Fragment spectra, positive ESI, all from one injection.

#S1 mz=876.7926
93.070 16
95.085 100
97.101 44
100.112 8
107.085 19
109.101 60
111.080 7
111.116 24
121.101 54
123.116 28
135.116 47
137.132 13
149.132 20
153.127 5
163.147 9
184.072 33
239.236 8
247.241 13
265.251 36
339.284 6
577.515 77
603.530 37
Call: Level 3: TG 52:2 | C55H102O6 | [M+NH4]+. tR 76.3 min.
Peaks: 93.070: C7H9+ | 95.085: C7H11+ | 97.101: C7H13+ | 100.112: C6H14N+ | 107.085: C8H11+ | 109.101: C8H13+ | 111.080: C7H11O+ | 111.116: C8H15+ | 121.101: C9H13+ | 123.116: C9H15+ | 135.116: C10H15+ | 137.132: C10H17+ | 149.132: C11H17+ | 153.127: C10H17O+ | 163.147: C12H19+ | 239.236: C16H31O+ | 247.241: C18H31+ | 265.251: C18H33O+ | 577.515: C37H69O4+ | 603.530: C39H71O4+

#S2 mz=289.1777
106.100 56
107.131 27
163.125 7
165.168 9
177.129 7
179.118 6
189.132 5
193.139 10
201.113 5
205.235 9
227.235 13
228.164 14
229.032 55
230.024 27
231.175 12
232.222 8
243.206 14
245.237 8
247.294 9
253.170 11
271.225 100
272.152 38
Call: No confident match or formula. tR 77.1 min.

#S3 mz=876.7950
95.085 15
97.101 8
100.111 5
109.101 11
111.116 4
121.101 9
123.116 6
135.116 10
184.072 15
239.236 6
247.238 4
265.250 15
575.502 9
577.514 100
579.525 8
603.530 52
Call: Lipid: TG 52:2 (C55H102O6, [M+NH4]+). tR 77.4 min.
Peaks: 95.085: C7H11+ | 97.101: C7H13+ | 100.111: C6H14N+ | 109.101: C8H13+ | 111.116: C8H15+ | 121.101: C9H13+ | 123.116: C9H15+ | 135.116: C10H15+ | 239.236: C16H31O+ | 265.250: C18H33O+ | 575.502: C37H67O4+ | 577.514: C37H69O4+ | 603.530: C39H71O4+

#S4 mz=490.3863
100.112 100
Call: Composition C30H52NO4+; not identified further. (p = 0.92). tR 78.2 min.
Peaks: 100.112: C6H14N+
Possible structures for C30H51NO4 [M+H]+ (probability): CC(CCC(=O)NC1CCCCC1)C1CCC2C3C(O)CC4CC(O)CCC4(C)C3CC(O)C12C (0.11) | COC(=O)C(CC(C)C)NCC1CCC2(C)C(C1)C(C)CC1C2CCC2(C)C1CCC21OCCO1 (0.05) | none of these (0.84)

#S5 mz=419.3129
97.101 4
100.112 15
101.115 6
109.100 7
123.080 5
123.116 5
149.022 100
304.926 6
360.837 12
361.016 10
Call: Likely formula C26H42O4 ([M+H]+, ion C26H43O4+). Class: Benzene and substituted derivatives. (p = 0.97). tR 78.4 min.
Peaks: 97.101: C7H13+ | 109.100: C8H13+ | 123.080: C8H11O+ | 123.116: C9H15+ | 149.022: C8H5O3+
Possible structures for C26H42O4 [M+H]+ (probability): Diisononyl phthalate, CC(C)CCCCCCOC(=O)c1ccccc1C(=O)OCCCCCCC(C)C (0.30) | Octyl decyl phthalate, CCCCCCCCCCOC(=O)c1ccccc1C(=O)OCCCCCCCC (0.04) | Dinonyl phthalate, CCCCCCCCCOC(=O)c1ccccc1C(=O)OCCCCCCCCC (0.03) | none of these (0.63)

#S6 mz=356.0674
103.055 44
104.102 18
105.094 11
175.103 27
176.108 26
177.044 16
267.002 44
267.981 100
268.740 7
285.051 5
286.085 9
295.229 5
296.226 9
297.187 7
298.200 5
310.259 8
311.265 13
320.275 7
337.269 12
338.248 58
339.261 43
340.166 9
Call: Not annotated. tR 79.6 min.

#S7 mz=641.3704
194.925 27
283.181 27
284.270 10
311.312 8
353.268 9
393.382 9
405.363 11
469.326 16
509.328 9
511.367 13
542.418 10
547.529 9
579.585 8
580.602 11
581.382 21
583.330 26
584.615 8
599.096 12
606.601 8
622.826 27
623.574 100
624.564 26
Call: No confident match or formula. tR 81.6 min.

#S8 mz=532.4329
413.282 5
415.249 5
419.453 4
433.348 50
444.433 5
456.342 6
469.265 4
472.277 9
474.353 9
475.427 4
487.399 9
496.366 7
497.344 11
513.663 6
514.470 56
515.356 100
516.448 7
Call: No confident match or formula. tR 82.6 min.

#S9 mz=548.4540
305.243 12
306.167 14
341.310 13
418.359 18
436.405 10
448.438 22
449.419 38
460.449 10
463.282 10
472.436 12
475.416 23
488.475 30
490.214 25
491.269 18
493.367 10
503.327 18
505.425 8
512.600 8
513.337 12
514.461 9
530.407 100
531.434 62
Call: Unknown. tR 82.7 min.

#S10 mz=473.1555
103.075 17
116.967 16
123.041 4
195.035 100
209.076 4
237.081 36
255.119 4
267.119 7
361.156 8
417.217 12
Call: Unassigned. tR 82.9 min.

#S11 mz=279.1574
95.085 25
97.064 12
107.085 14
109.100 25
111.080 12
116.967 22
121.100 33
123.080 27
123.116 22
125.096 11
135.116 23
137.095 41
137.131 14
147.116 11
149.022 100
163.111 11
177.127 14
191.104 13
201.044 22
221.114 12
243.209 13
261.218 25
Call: Likely formula C16H22O4 ([M+H]+, ion C16H23O4+). Class: Benzene and substituted derivatives. (p = 0.95). tR 83.4 min.
Peaks: 95.085: C7H11+ | 97.064: C6H9O+ | 107.085: C8H11+ | 109.100: C8H13+ | 111.080: C7H11O+ | 121.100: C9H13+ | 123.080: C8H11O+ | 123.116: C9H15+ | 125.096: C8H13O+ | 135.116: C10H15+ | 137.095: C9H13O+ | 137.131: C10H17+ | 147.116: C11H15+ | 149.022: C8H5O3+ | 163.111: C11H15O+ | 177.127: C12H17O+
Possible structures for C16H22O4 [M+H]+ (probability): Dibutyl phthalate, CCCCOC(=O)c1ccccc1C(=O)OCCCC (0.30) | Diisobutyl phthalate, CC(C)COC(=O)c1ccccc1C(=O)OCC(C)C (0.09) | MEHP, CCCCC(CC)COC(=O)c1ccccc1C(=O)O (0.05) | Octyl hydrogen phthalate, CCCCCCCCOC(=O)c1ccccc1C(=O)O (0.04) | none of these (0.52)

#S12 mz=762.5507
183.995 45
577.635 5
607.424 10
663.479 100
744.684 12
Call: Not annotated. tR 83.6 min.

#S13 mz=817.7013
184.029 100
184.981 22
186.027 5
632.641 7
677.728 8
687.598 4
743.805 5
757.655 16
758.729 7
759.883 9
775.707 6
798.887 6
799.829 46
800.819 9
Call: No annotation. tR 84.3 min.

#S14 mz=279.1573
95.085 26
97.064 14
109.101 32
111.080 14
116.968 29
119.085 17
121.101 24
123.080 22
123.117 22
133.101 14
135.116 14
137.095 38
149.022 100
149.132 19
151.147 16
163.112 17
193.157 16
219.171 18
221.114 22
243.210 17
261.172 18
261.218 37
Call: Composition C16H23O4+; not identified further. (p = 1.00). tR 87.1 min.
Peaks: 95.085: C7H11+ | 97.064: C6H9O+ | 109.101: C8H13+ | 111.080: C7H11O+ | 119.085: C9H11+ | 121.101: C9H13+ | 123.080: C8H11O+ | 123.117: C9H15+ | 133.101: C10H13+ | 135.116: C10H15+ | 137.095: C9H13O+ | 149.022: C8H5O3+ | 149.132: C11H17+ | 151.147: C11H19+ | 193.157: C13H21O+ (C3H2O3 lost)

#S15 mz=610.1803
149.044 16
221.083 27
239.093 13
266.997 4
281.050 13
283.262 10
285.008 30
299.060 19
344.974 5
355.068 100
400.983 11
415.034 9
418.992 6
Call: No confident match or formula. tR 87.1 min.

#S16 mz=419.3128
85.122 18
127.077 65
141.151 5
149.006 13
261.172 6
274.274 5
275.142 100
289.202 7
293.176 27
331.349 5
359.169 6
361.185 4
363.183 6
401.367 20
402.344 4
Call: Unassigned. tR 87.3 min.

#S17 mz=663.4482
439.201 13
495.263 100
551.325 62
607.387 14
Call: [M+H]+ of Tris(2,4-di-tert-butylphenyl)phosphate (C42H63O4P); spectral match. CC(C)(C)c1ccc(OP(=O)(Oc2ccc(C(C)(C)C)cc2C(C)(C)C)Oc2ccc(C(C)(C)C)cc2C(C)(C)C)c(C(C)(C)C)c1. tR 87.9 min.
Peaks: 439.201: C26H32O4P+ | 495.263: C30H40O4P+ | 551.325: C34H48O4P+ | 607.387: C38H56O4P+ (C4H8 lost)

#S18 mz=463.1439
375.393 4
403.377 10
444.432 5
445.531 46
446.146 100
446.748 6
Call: Unknown. tR 88.1 min.

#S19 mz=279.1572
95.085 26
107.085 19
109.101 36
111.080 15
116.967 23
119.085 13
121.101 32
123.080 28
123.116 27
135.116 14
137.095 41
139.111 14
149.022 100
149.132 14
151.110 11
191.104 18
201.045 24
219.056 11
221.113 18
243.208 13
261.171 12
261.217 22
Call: Composition C16H23O4+; not identified further. (p = 1.00). tR 88.7 min.
Peaks: 95.085: C7H11+ | 107.085: C8H11+ | 109.101: C8H13+ | 111.080: C7H11O+ | 119.085: C9H11+ | 121.101: C9H13+ | 123.080: C8H11O+ | 123.116: C9H15+ | 135.116: C10H15+ | 137.095: C9H13O+ | 139.111: C9H15O+ | 149.022: C8H5O3+ | 149.132: C11H17+ | 151.110: C10H15O+

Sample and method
Sample origin: Mus musculus
MS platform: LTQ Orbitrap Velos Pro
Preparation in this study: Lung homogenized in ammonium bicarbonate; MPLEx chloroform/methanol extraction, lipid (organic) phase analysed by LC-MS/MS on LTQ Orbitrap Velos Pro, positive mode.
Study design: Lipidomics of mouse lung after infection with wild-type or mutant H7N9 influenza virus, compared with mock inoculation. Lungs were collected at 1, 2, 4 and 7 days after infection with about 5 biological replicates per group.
Material: lung
Time: 7 days
Method: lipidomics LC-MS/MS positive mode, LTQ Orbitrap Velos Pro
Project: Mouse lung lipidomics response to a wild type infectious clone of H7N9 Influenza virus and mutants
